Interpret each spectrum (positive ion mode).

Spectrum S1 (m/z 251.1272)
81.0708 4 C6H9+
91.0536 6 C7H7+
105.0699 5 C8H9+
115.0539 4
119.0492 4 C8H7O+
123.0455 5
146.0223 4
149.0970 7 C10H13O+
151.0754 60 C9H11O2+
152.0797 8
163.0401 4
178.0628 4
191.1062 61 C12H15O2+ (loss of C2H4O2)
192.1099 11
193.0859 100 C11H13O3+ (loss of C3H6O)
193.1133 4
194.0901 12
204.0749 6
220.0739 6
233.1182 21 C14H17O3+ (loss of H2O)
234.1221 9
251.1279 63 C14H19O4+ precursor
Result: Composition C14H19O4+; not identified further. tR 12.3 min.

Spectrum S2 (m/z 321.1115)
147.0440 14 C9H7O2+
179.0844 8
191.0717 13
207.0802 9 C15H11O+
218.0721 19 C16H10O+•
219.0794 8
229.0634 13
235.0746 15 C16H11O2+ (loss of C4H6O2)
245.0593 10 C17H9O2+ (loss of C3H8O2)
246.0661 11
247.0752 7 C17H11O2+ (loss of C3H6O2)
261.0912 23 C18H13O2+ (loss of C2H4O2)
263.0686 12
274.0623 13 C18H10O3+•
275.0705 10 C18H11O3+ (loss of C2H6O)
278.0940 10 C18H14O3+•
289.0862 33 C19H13O3+ (loss of CH4O)
290.0905 23
291.0648 8 C18H11O4+ (loss of C2H6)
291.1009 8 C19H15O3+ (loss of CH2O)
306.0891 18 C19H14O4+•
321.1122 100 C20H17O4+ precursor
Result: Composition C20H17O4+; not identified further. tR 12.3 min.
Candidates, with the chance of each: COc1ccc2oc(C(O)c3c(C)oc4ccc(OC)cc34)cc2c1 as [M+H-H2O]+ (0.15) | Balanophonin, COc1cc(C2Oc3c(OC)cc(C=CC=O)cc3C2CO)ccc1O as [M+H-2H2O]+ (0.04) | Terphenyllin, COc1cc(-c2ccc(O)cc2)c(OC)c(O)c1-c1ccc(O)cc1 as [M+H-H2O]+ (0.03) | other (0.78)

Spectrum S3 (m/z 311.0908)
91.0544 16 C7H7+
119.0490 29 C8H7O+
120.0523 2
137.0580 1
147.0439 100 C9H7O2+
148.0475 9
279.0978 1
Result: Tentative composition C18H15O5+. This ion alone may not settle the call. tR 12.4 min.

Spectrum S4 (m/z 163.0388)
51.0233 14 C4H3+
79.0538 5 C6H7+ (loss of C3O3)
81.0322 3
89.0378 6 C7H5+ (loss of C2H2O3)
91.0538 17 C7H7+ (loss of C2O3)
92.0258 23 C6H4O+•
95.0489 21
103.0520 10
105.0310 6
105.0443 46
111.0316 4
116.9666 3
117.0330 5 C8H5O+ (loss of CH2O2)
118.0396 3
119.0489 28 C8H7O+ (loss of CO2)
121.0267 4
133.0283 31 C8H5O2+ (loss of CH2O)
135.0437 100 C8H7O2+ (loss of CO)
136.0472 5
145.0288 5 C9H5O2+ (loss of H2O)
147.0428 14
163.0395 79 C9H7O3+ precursor
Result: Composition C9H7O3+; not identified further. tR 12.4 min.

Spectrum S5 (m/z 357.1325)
137.0597 58 C8H9O2+
165.0542 34 C9H9O3+
177.0551 21 C10H9O3+
189.0692 13 C15H9+
190.0775 16 C15H10+•
207.0798 17 C15H11O+
215.0693 17
218.0721 19 C16H10O+•
219.0802 17 C16H11O+
235.0745 14 C16H11O2+
247.0743 15
263.0697 15 C17H11O3+ (loss of C3H10O3)
277.0851 23 C18H13O3+ (loss of C2H8O3)
279.0999 15
289.0855 36 C19H13O3+ (loss of CH8O3)
295.0952 13
307.0958 100 C19H15O4+ (loss of CH6O2)
308.0996 26
309.1114 29 C19H17O4+ (loss of CH4O2)
321.1119 30 C20H17O4+ (loss of 2 H2O)
327.1220 37 C19H19O5+ (loss of CH2O)
339.1217 48 C20H19O5+ (loss of H2O)
Result: Composition C20H21O6+; not identified further. Possibly formed in the source. tR 12.6 min.

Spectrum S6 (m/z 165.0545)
79.0542 10 C6H7+ (loss of C3H2O3)
81.0331 17 C5H5O+ (loss of C4H4O2)
91.0546 86 C7H7+ (loss of C2H2O3)
105.0441 20
105.0686 11
107.0491 29 C7H7O+ (loss of C2H2O2)
109.0640 34 C7H9O+ (loss of C2O2)
109.1019 25
110.1064 13
119.0494 100 C8H7O+ (loss of CH2O2)
120.0532 11
121.0289 28 C7H5O2+ (loss of C2H4O)
121.9763 10
123.0440 10 C7H7O2+ (loss of C2H2O)
136.0494 16
137.0589 31 C8H9O2+ (loss of CO)
137.0947 21
140.9526 9
147.0441 77 C9H7O2+ (loss of H2O)
149.0448 12
158.9642 13
165.0534 20 C9H9O3+ precursor
Result: Composition C9H9O3+; not identified further. tR 12.6 min.

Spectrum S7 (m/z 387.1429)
167.0703 77 C9H11O3+
177.0562 18
187.0764 14
191.0705 25 C11H11O3+
195.0656 27 C10H11O4+
203.0699 13 C12H11O3+
206.0722 14 C15H10O+•
219.0797 20 C16H11O+
234.0677 16 C16H10O2+•
247.0758 13
277.0859 22 C18H13O3+
279.1013 15 C18H15O3+
305.0809 28 C19H13O4+ (loss of C2H10O3)
307.0966 26 C19H15O4+ (loss of C2H8O3)
309.1114 14 C19H17O4+ (loss of C2H6O3)
319.0957 27 C20H15O4+ (loss of CH8O3)
337.1065 100 C20H17O5+ (loss of CH6O2)
338.1124 16
339.1223 24 C20H19O5+ (loss of CH4O2)
351.1227 28 C21H19O5+ (loss of 2 H2O)
357.1320 28 C20H21O6+ (loss of CH2O)
369.1335 43 C21H21O6+ (loss of H2O)
Result: Likely formula C21H22O7 ([M+H]+, ion C21H23O7+). tR 12.3 min.
Candidates for C21H22O7 [M+H]+, with the chance of each: COc1cc(C2Oc3c(OC)cc(C=CC=O)cc3C2CO)cc(OC)c1O (0.35) | other (0.65)

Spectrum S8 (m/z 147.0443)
65.0391 6 C5H5+ (loss of C4H2O2)
89.0390 2
91.0542 71 C7H7+ (loss of C2O2)
92.0579 4
118.0410 1
119.0492 100 C8H7O+ (loss of CO)
120.0523 12
129.0444 2
147.0436 26 C9H7O2+ precursor
Result: Composition C9H7O2+; not identified further. tR 12.5 min.

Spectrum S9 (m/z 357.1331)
122.0366 12 C7H6O2+•
137.0600 59 C8H9O2+
161.0605 14 C10H9O2+
165.0547 26 C9H9O3+
177.0547 18 C10H9O3+
207.0796 15 C15H11O+
215.0697 11 C13H11O3+
218.0721 14 C16H10O+•
219.0796 12 C16H11O+
235.0759 13 C16H11O2+
247.0752 12 C17H11O2+
261.0912 11 C18H13O2+ (loss of C2H8O4)
263.0710 14 C17H11O3+ (loss of C3H10O3)
277.0863 19 C18H13O3+ (loss of C2H8O3)
279.1016 18 C18H15O3+ (loss of C2H6O3)
289.0863 20 C19H13O3+ (loss of CH8O3)
307.0963 100 C19H15O4+ (loss of CH6O2)
308.0998 11
309.1114 19 C19H17O4+ (loss of CH4O2)
321.1125 26 C20H17O4+ (loss of 2 H2O)
327.1230 26 C19H19O5+ (loss of CH2O)
339.1225 42 C20H19O5+ (loss of H2O)
Result: Composition C20H21O6+; not identified further. Possibly formed in the source. tR 12.5 min.

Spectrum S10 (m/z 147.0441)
65.0388 11 C5H5+ (loss of C4H2O2)
91.0542 69 C7H7+ (loss of C2O2)
92.0582 6
118.0421 2
119.0492 100 C8H7O+ (loss of CO)
120.0529 7
121.0293 1
147.0443 27 C9H7O2+ precursor
Result: Composition C9H7O2+; not identified further. tR 12.5 min.

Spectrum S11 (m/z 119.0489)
51.0350 1
53.9970 2
63.0234 2
65.0386 22 C5H5+ (loss of C3H2O)
66.0423 1
75.0230 2
83.0506 2
89.0371 2
91.0547 100 C7H7+ (loss of CO)
92.0592 3
95.9699 1
100.1120 2
102.0477 2
103.0427 2
111.0446 2
119.0493 26 C8H7O+ precursor
Result: Composition C8H7O+; not identified further. tR 12.5 min.
Candidates, with the chance of each: Phenylacetic acid, O=C(O)Cc1ccccc1 as [M+H-H2O]+ (0.30) | Benzofuran, c1ccc2occc2c1 as [M+H]+ (0.09) | other (0.61)

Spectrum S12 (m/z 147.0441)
51.0219 1
65.0379 7 C5H5+ (loss of C4H2O2)
75.0221 2
89.0396 2
91.0541 80 C7H7+ (loss of C2O2)
92.0573 6
119.0489 100 C8H7O+ (loss of CO)
120.0526 8
121.0382 1
147.0436 30 C9H7O2+ precursor
Result: Composition C9H7O2+; not identified further. tR 12.5 min.

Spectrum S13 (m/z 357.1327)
137.0595 75 C8H9O2+
161.0595 21 C10H9O2+
165.0547 31 C9H9O3+
175.0753 18 C11H11O2+
177.0545 23 C10H9O3+
203.0705 15 C12H11O3+
207.0801 16 C15H11O+
215.0690 15
218.0724 19 C16H10O+•
219.0799 14 C16H11O+
235.0757 15 C16H11O2+
247.0745 18 C17H11O2+
261.0896 14
277.0855 28 C18H13O3+ (loss of C2H8O3)
279.1007 19 C18H15O3+ (loss of C2H6O3)
289.0854 27 C19H13O3+ (loss of CH8O3)
307.0957 100 C19H15O4+ (loss of CH6O2)
308.0996 14
309.1111 24 C19H17O4+ (loss of CH4O2)
321.1118 37 C20H17O4+ (loss of 2 H2O)
327.1218 51 C19H19O5+ (loss of CH2O)
339.1215 48
Result: Composition C20H21O6+; not identified further. Possibly formed in the source. tR 12.6 min.

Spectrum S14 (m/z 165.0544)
64.0299 5
65.0382 11 C5H5+
79.0550 8 C6H7+ (loss of C3H2O3)
81.0713 10
91.0541 77 C7H7+ (loss of C2H2O3)
92.0237 8
95.0493 31 C6H7O+ (loss of C3H2O2)
105.0445 8
105.0703 7
106.0384 5
109.0656 8 C7H9O+ (loss of C2O2)
119.0487 100 C8H7O+ (loss of CH2O2)
120.0519 20
121.0285 23 C7H5O2+ (loss of C2H4O)
121.0636 5
136.0501 11
137.0567 7
138.0622 10
147.0436 67 C9H7O2+ (loss of H2O)
148.0465 7
158.9630 5
165.0519 12
Result: Composition C9H9O3+; not identified further. tR 12.4 min.

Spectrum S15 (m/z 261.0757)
97.0276 33 C5H5O2+
107.0491 19 C7H7O+
115.0539 45 C9H7+
128.0618 14 C10H8+•
129.0698 28 C10H9+
131.0493 15 C9H7O+
131.0841 12
141.0701 24 C11H9+
144.0565 37 C10H8O+•
145.0592 12
157.0652 28 C11H9O+
158.0714 16
159.0798 100 C11H11O+
163.0412 16
165.0894 10
169.0640 26 C12H9O+ (loss of C2H4O4)
171.0795 16 C12H11O+ (loss of C2H2O4)
187.0754 47 C12H11O2+ (loss of C2H2O3)
197.0605 33 C13H9O2+ (loss of CH2O2 + H2O)
215.0696 76 C13H11O3+ (loss of CH2O2)
243.0625 18
261.0754 24 C14H13O5+ precursor
Result: Composition C14H13O5+; not identified further. tR 12.6 min.

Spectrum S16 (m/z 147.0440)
51.0236 2
65.0389 7 C5H5+ (loss of C4H2O2)
75.0234 1
89.0386 1
91.0546 74 C7H7+ (loss of C2O2)
92.0576 4
97.0071 1
117.0575 2
119.0495 100 C8H7O+ (loss of CO)
120.0538 6
121.0293 5 C7H5O2+ (loss of C2H2)
147.0442 22 C9H7O2+ precursor
Result: Composition C9H7O2+; not identified further. tR 12.4 min.

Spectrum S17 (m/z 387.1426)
107.0492 10 C7H7O+
167.0699 61 C9H11O3+
178.0781 10 C14H10+•
191.0700 21 C11H11O3+
195.0650 16 C10H11O4+
203.0704 18 C12H11O3+
206.0715 13
219.0801 12 C16H11O+
234.0679 15 C16H10O2+•
247.0752 13
279.1015 11 C18H15O3+
291.1019 10 C19H15O3+ (loss of C2H8O4)
305.0802 23 C19H13O4+ (loss of C2H10O3)
307.0959 20 C19H15O4+ (loss of C2H8O3)
309.1116 11 C19H17O4+ (loss of C2H6O3)
319.0960 34 C20H15O4+ (loss of CH8O3)
337.1070 100 C20H17O5+ (loss of CH6O2)
338.1100 19
339.1226 34 C20H19O5+ (loss of CH4O2)
351.1223 32 C21H19O5+ (loss of 2 H2O)
357.1325 24 C20H21O6+ (loss of CH2O)
369.1324 40 C21H21O6+ (loss of H2O)
Result: Likely formula C21H22O7 ([M+H]+, ion C21H23O7+). tR 12.3 min.
Candidates for C21H22O7 [M+H]+, with the chance of each: COc1cc(C2Oc3c(OC)cc(C=CC=O)cc3C2CO)cc(OC)c1O (0.35) | other (0.65)

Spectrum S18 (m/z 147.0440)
65.0385 16 C5H5+ (loss of C4H2O2)
91.0541 70 C7H7+ (loss of C2O2)
92.0575 7
93.0337 4
95.0494 1
105.0447 1
111.0441 2
117.0585 2
118.0657 1
119.0487 100 C8H7O+ (loss of CO)
120.0522 5
120.0798 1
121.0287 25 C7H5O2+ (loss of C2H2)
133.9960 1
147.0436 26 C9H7O2+ precursor
Result: Composition C9H7O2+; not identified further. tR 12.4 min.

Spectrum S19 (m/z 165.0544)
53.0385 11 C4H5+
65.0379 16 C5H5+
67.0546 16 C5H7+ (loss of C4H2O3)
81.0702 12 C6H9+ (loss of C3O3)
91.0554 36
92.0584 11
95.0509 21
105.0449 30
107.0496 12 C7H7O+ (loss of C2H2O2)
109.0645 22 C7H9O+ (loss of C2O2)
109.1010 43
110.1080 12
111.0338 8
119.0489 100 C8H7O+ (loss of CH2O2)
123.0446 10 C7H7O2+ (loss of C2H2O)
125.0583 9
137.0604 32 C8H9O2+ (loss of CO)
137.0956 35
147.0441 48 C9H7O2+ (loss of H2O)
148.0470 27
158.9654 13
165.0545 25 C9H9O3+ precursor
Result: Composition C9H9O3+; not identified further. tR 12.6 min.

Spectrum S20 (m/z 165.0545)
55.0540 9
65.0385 8 C5H5+
67.0550 8 C5H7+ (loss of C4H2O3)
81.0720 12
91.0545 68 C7H7+ (loss of C2H2O3)
95.0494 15 C6H7O+ (loss of C3H2O2)
105.0443 7
105.0681 6
106.0415 8
107.0504 12
108.0567 11 C7H8O+•
109.0643 22 C7H9O+ (loss of C2O2)
111.0448 8 C6H7O2+ (loss of C3H2O)
119.0491 100 C8H7O+ (loss of CH2O2)
120.0534 12
121.0280 10 C7H5O2+ (loss of C2H4O)
123.0443 13 C7H7O2+ (loss of C2H2O)
134.0325 11
137.0611 18
147.0442 74 C9H7O2+ (loss of H2O)
148.0477 24
165.0535 10 C9H9O3+ precursor
Result: Composition C9H9O3+; not identified further. tR 12.4 min.

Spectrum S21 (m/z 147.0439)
51.0225 1
65.0390 10 C5H5+ (loss of C4H2O2)
66.0418 1
89.0391 2
91.0541 85 C7H7+ (loss of C2O2)
92.0578 6
105.0442 1
118.0659 1
119.0494 100 C8H7O+ (loss of CO)
120.0521 9
121.0393 5
147.0446 28 C9H7O2+ precursor
Result: Composition C9H7O2+; not identified further. tR 12.4 min.

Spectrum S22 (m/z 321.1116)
132.0578 10 C9H8O+•
137.0581 9
161.0120 10
179.0852 17 C14H11+
189.0689 20 C15H9+
190.0763 11
191.0698 22 C11H11O3+
202.0788 9 C16H10+•
207.0807 15 C15H11O+
218.0720 35 C16H10O+•
232.0867 9
235.0761 15 C16H11O2+ (loss of C4H6O2)
245.0608 9
246.0673 17 C17H10O2+•
247.0763 14 C17H11O2+ (loss of C3H6O2)
259.0747 9 C18H11O2+ (loss of C2H6O2)
261.0901 17 C18H13O2+ (loss of C2H4O2)
263.0696 10 C17H11O3+ (loss of C3H6O)
289.0860 38 C19H13O3+ (loss of CH4O)
290.0928 12 C19H14O3+•
306.0889 22 C19H14O4+•
321.1118 100 C20H17O4+ precursor
Result: Composition C20H17O4+; not identified further. tR 12.3 min.
Candidates for C20H18O5 [M+H-H2O]+, with the chance of each: COc1ccc2oc(C(O)c3c(C)oc4ccc(OC)cc34)cc2c1 (0.06) | Terphenyllin, COc1cc(-c2ccc(O)cc2)c(OC)c(O)c1-c1ccc(O)cc1 (0.04) | other (0.90)

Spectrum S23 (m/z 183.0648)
65.0382 14 C5H5+
67.0546 15 C5H7+
79.0539 22 C6H7+
81.0332 25 C5H5O+
81.0708 34 C6H9+
91.0546 100 C7H7+ (loss of C2H4O4)
95.0497 60 C6H7O+ (loss of C3H4O3)
105.0454 39
106.0480 13
107.0494 33 C7H7O+ (loss of C2H4O3)
109.0656 24 C7H9O+ (loss of C2H2O3)
111.0447 12 C6H7O2+ (loss of C3H4O2)
119.0493 45 C8H7O+ (loss of CH2O2 + H2O)
121.0282 16 C7H5O2+ (loss of C2H6O2)
123.0442 15 C7H7O2+ (loss of C2H4O2)
137.0595 42 C8H9O2+ (loss of CH2O2)
150.0267 28
163.0392 12
164.0423 34
165.0546 38 C9H9O3+ (loss of H2O)
166.0572 14
183.0658 19 C9H11O4+ precursor
Result: Composition C9H11O4+; not identified further. tR 12.4 min.

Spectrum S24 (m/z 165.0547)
54.0425 8
65.0383 14 C5H5+
79.0545 10 C6H7+ (loss of C3H2O3)
81.0709 14 C6H9+ (loss of C3O3)
91.0543 66 C7H7+ (loss of C2H2O3)
92.0577 11
93.0338 10 C6H5O+ (loss of C3H4O2)
95.0484 16 C6H7O+ (loss of C3H2O2)
103.0540 12 C8H7+ (loss of CH2O3)
105.0450 11
106.0485 7
107.0484 27 C7H7O+ (loss of C2H2O2)
119.0486 100 C8H7O+ (loss of CH2O2)
119.9783 7
120.0536 17
121.0281 12 C7H5O2+ (loss of C2H4O)
137.0587 15
138.0654 8
147.0440 74 C9H7O2+ (loss of H2O)
148.0460 10
158.9626 13
165.0544 9 C9H9O3+ precursor
Result: Composition C9H9O3+; not identified further. Likely class: Cinnamic acids and derivatives. tR 12.4 min.

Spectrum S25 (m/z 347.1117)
91.0540 11 C7H7+
95.0490 1
107.0493 1
109.0647 1
119.0490 29 C8H7O+
120.0524 2
121.0280 2
135.0441 1
137.0594 3
147.0439 100 C9H7O2+
148.0472 9
165.0542 6 C9H9O3+
183.0650 7 C9H11O4+
Result: Tentative composition C18H19O7+. Likely class: Cinnamic acids and derivatives. tR 12.4 min.

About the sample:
Organism: Stereospermum acuminatissimum
Study design: Dereplication of iridoid-type compounds in an extract of Stereospermum acuminatissimum using GNPS molecular networking.
Project: extraction of irridoids from stereospermum genus.
